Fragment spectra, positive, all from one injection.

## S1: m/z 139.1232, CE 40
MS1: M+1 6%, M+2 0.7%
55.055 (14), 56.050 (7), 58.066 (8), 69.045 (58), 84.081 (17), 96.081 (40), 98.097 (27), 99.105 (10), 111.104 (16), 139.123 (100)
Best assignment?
Ion formula C8H15N2+; adduct and structure open. (p = 0.99). Retention time: 11.7 min.

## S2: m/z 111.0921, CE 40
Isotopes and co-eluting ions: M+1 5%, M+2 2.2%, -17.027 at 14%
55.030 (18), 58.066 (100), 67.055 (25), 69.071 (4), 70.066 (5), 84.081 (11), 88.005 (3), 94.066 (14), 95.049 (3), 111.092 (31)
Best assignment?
Peaks explained: 67.055 C5H7+, 58.066 C3H8N+. Ion formula C6H11N2+; adduct and structure open. (p = 0.97). Retention time: 11.7 min.

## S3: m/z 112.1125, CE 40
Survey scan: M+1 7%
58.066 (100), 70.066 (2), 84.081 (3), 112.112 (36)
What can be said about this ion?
Ion formula C7H14N+; adduct and structure open. (p = 0.91). Retention time: 11.8 min.
Structure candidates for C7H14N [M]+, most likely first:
1,1-dimethyl-3,6-dihydro-2H-pyridin-1-ium, C[N+]1(C)CC=CCC1 41%
C=CC1CC[N+]1(C)C (in silico) 3%
something else 56%

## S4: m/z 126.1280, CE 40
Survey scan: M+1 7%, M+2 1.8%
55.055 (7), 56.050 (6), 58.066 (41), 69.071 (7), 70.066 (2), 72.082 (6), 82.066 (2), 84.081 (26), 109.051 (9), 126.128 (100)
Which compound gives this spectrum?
Fragments: 84.081 C5H10N+, 58.066 C3H8N+. Ion formula C8H16N+; adduct and structure open. (p = 0.97). Retention time: 11.8 min.

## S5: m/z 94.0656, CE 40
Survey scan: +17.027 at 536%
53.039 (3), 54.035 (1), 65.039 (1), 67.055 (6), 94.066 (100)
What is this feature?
Ion formula C6H8N+; adduct and structure open. (p = 0.93). Retention time: 11.8 min.

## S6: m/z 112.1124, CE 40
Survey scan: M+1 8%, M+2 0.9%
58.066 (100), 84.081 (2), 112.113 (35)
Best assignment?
Ion formula C7H14N+; adduct and structure open. (p = 0.91). Retention time: 12.1 min.
Structure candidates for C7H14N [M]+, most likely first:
1,1-dimethyl-3,6-dihydro-2H-pyridin-1-ium, C[N+]1(C)CC=CCC1 41%
C=CC1CC[N+]1(C)C (in silico) 3%
something else 56%

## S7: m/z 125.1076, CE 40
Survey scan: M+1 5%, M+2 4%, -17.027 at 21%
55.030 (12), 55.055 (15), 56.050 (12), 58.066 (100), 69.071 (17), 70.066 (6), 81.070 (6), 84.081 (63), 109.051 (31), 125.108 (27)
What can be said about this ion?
Ion formula C7H13N2+; adduct and structure open. (p = 0.94). Retention time: 12.1 min.

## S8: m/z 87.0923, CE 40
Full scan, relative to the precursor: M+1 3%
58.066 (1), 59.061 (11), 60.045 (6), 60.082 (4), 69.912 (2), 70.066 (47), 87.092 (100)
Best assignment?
Unassigned. Retention time: 12.2 min.

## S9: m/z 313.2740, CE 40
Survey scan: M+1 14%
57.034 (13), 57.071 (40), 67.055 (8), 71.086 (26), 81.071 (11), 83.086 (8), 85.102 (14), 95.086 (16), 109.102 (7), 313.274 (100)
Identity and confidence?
Main product ions: 95.086 C7H11+, 85.102 C6H13+, 71.086 C5H11+, 57.071 C4H9+. Ion formula C19H37O3+; adduct and structure open. Class: Glycerolipids. (p = 1.00). Retention time: 12.3 min.

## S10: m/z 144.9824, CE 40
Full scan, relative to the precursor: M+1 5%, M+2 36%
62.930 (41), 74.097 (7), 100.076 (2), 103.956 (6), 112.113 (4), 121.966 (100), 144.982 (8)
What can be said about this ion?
Unassigned. Retention time: 12.5 min.

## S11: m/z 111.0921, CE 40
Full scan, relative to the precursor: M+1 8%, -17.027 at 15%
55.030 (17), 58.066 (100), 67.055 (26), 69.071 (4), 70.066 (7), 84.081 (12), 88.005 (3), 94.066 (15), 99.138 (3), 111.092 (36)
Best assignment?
Main product ions: 94.066 C6H8N+, 67.055 C5H7+, 58.066 C3H8N+, 55.030 C2H3N2+. Ion formula C6H11N2+; adduct and structure open. (p = 0.97). Retention time: 12.5 min.

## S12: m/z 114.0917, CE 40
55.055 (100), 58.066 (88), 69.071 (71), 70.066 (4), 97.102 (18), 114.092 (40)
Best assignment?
Peaks explained: 69.071 C5H9+, 58.066 C3H8N+, 55.055 C4H7+. Ion formula C6H12NO+; adduct and structure open. (p = 0.97). Retention time: 12.6 min.
Structure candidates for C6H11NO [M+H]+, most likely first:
3,4,4-trimethylazetidin-2-one, CC1C(=O)NC1(C)C 23%
Cyclohexanone oxime, ON=C1CCCCC1 12%
3,3,4-trimethylazetidin-2-one, CC1NC(=O)C1(C)C 6%
4-ethyl-3-methylazetidin-2-one, CCC1NC(=O)C1C 4%
something else 55%

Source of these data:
Species: Mus musculus
MS platform: ABI Sciex 5600 TripleTOF
Material: Feces
Treatment: ovariectomy plus saline injection
Sample metadata: sample source: feces
Project: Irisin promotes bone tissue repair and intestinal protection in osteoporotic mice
